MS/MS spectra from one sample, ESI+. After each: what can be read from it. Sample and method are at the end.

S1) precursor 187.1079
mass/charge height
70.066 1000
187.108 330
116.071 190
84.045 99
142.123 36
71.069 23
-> Ion formula C8H15N2O3+; adduct and structure open. Class: Carboxylic acids and derivatives. RT 2.3 min. CE 35.
Assigned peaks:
70.066 C4H8N+
84.045 C4H6NO+
116.071 C5H10NO2+
187.108 precursor

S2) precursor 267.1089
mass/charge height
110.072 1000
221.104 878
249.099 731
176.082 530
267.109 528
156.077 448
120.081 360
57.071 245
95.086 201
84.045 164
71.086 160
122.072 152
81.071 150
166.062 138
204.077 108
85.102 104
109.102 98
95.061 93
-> C11H15N4O4+; most likely C11H14N4O4 as [M+H]+. No structure assigned. Class: Carboxylic acids and derivatives. RT 2.3 min. CE 35.
Assigned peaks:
57.071 C4H9+
71.086 C5H11+
81.071 C6H9+
84.045 C4H6NO+
95.061 C5H7N2+
95.086 C7H11+
109.102 C8H13+
110.072 C5H8N3+
120.081 C8H10N+
122.072 C6H8N3+
156.077 C6H10N3O2+
166.062 C7H8N3O2+
176.082 C9H10N3O+
204.077 C10H10N3O2+
221.104 C10H13N4O2+
249.099 C11H13N4O3+
267.109 precursor
Possible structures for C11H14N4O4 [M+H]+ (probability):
43% O=C1CCC(C(=O)NC(Cc2cnc[nH]2)C(=O)O)N1
57% other

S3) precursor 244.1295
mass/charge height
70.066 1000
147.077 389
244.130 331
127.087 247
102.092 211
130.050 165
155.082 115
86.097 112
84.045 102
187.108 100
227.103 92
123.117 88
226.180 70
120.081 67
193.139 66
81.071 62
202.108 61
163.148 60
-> Ion formula C10H18N3O4+; adduct and structure open. Class: Carboxylic acids and derivatives. RT 2.3 min. CE 35.
Assigned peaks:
70.066 C4H8N+
81.071 C6H9+
84.045 C4H6NO+
86.097 C5H12N+
102.092 C5H12NO+
120.081 C8H10N+
123.117 C9H15+
127.087 C6H11N2O+
130.050 C5H8NO3+
147.077 C5H11N2O3+
155.082 C7H11N2O2+
187.108 C8H15N2O3+
202.108 C9H16NO4+
227.103 C10H15N2O4+
244.130 precursor

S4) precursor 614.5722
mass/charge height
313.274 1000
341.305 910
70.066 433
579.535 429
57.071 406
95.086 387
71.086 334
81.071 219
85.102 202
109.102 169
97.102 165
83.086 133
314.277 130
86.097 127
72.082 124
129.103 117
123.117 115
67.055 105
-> Ion formula C37H76NO5+; adduct and structure open. Class: Glycerolipids. RT 2.4 min. CE 35.
Assigned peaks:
57.071 C4H9+
67.055 C5H7+
71.086 C5H11+
81.071 C6H9+
83.086 C6H11+
85.102 C6H13+
95.086 C7H11+
97.102 C7H13+
109.102 C8H13+
123.117 C9H15+
313.274 C19H37O3+
341.305 C21H41O3+
579.535 C37H71O4+

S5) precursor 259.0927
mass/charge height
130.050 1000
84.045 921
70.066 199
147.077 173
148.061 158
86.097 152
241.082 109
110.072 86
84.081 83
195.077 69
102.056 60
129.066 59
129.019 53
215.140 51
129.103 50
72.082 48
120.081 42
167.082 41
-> Ion formula C10H15N2O6+; adduct and structure open. Class: Carboxylic acids and derivatives. RT 2.4 min. CE 35.
Assigned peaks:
70.066 C4H8N+
72.082 C4H10N+
84.045 C4H6NO+
84.081 C5H10N+
86.097 C5H12N+
102.056 C4H8NO2+
120.081 C8H10N+
129.019 C5H5O4+
129.066 C5H9N2O2+
129.103 C6H13N2O+
130.050 C5H8NO3+
147.077 C5H11N2O3+
148.061 C5H10NO4+
167.082 C8H11N2O2+
195.077 C9H11N2O3+
241.082 C10H13N2O5+

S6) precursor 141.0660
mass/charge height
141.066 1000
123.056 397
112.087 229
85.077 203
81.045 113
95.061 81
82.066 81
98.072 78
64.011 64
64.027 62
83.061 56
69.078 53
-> C6H9N2O2+; most likely C6H8N2O2 as [M+H]+. No structure assigned. RT 2.4 min. CE 35.
Assigned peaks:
81.045 C4H5N2+
82.066 C5H8N+
83.061 C4H7N2+
85.077 C4H9N2+
95.061 C5H7N2+
123.056 C6H7N2O+
141.066 precursor

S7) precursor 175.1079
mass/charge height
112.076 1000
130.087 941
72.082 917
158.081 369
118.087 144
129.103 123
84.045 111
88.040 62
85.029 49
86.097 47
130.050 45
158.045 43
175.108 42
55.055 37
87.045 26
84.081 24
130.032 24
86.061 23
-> Tentative composition C7H15N2O3+. Another ion of the same compound would help confirm this. RT 2.4 min. CE 35.
Assigned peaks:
72.082 C4H10N+
84.045 C4H6NO+
85.029 C4H5O2+
86.097 C5H12N+
88.040 C3H6NO2+
112.076 C6H10NO+
118.087 C5H12NO2+
129.103 C6H13N2O+
130.050 C5H8NO3+
130.087 C6H12NO2+
158.081 C7H12NO3+
175.108 precursor

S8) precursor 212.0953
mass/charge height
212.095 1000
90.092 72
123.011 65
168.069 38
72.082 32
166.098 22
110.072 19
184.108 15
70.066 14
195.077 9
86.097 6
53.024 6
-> Ion formula C7H18NO4S+; adduct and structure open. Class: Organic sulfonic acids and derivatives. RT 2.4 min. CE 35.
Assigned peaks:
70.066 C4H8N+
72.082 C4H10N+
86.097 C5H12N+
90.092 C4H12NO+
123.011 C3H7O3S+
168.069 C5H14NO3S+
212.095 precursor
Possible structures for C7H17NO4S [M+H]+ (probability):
30% C[N+](C)(CCO)CCCS(=O)(=O)[O-]
70% other

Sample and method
Organism or sample type: Bacteroides thetaiotaomicron
Mass spectrometer: Thermo Q-Exactive HF
Sample metadata: method: HILIC-HRMS; time: 24 h; treatment: 13C-labelled inulin tracer; material: microbial cells; strain: ATCC 29148; sample source: Bacteroides thetaiotaomicron cells
Title: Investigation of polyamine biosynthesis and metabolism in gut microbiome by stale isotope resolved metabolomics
